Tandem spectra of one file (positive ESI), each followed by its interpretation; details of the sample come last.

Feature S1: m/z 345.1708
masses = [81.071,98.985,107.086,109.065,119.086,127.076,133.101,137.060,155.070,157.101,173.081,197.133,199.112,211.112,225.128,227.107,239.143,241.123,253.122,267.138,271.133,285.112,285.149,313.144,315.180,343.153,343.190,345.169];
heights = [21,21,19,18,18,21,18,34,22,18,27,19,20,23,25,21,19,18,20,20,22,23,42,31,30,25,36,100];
The ion is C20H25O5+. Retention 548 s.

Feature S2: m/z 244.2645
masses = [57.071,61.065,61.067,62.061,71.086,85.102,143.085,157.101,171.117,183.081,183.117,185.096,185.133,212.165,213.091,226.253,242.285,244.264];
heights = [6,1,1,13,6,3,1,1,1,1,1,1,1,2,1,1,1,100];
Likely formula C15H33NO ([M+H]+, ion C15H34NO+). Retention 549 s.
Chance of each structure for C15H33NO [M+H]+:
0.15 2-(tridecan-2-ylamino)ethanol, CCCCCCCCCCCC(C)NCCO
0.85 other

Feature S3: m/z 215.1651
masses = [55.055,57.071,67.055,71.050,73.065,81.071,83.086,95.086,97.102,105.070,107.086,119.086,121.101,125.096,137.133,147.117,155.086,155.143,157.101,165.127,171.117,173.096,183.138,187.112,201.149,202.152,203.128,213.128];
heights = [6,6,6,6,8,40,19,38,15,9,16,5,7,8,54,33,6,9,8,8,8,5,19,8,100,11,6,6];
Likely formula C12H22O3 ([M+H]+, ion C12H23O3+). Retention 549 s.

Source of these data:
Listed for the study as a whole: Synechococcus, environmental samples
Mass spectrometer: Q Exactive HF-X
Preparation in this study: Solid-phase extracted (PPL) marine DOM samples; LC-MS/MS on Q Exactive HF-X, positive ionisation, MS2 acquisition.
Method: positive mode, MS2, Q Exactive HF-X
Project: DOM Interlab-LCMS 2021 - lab 18
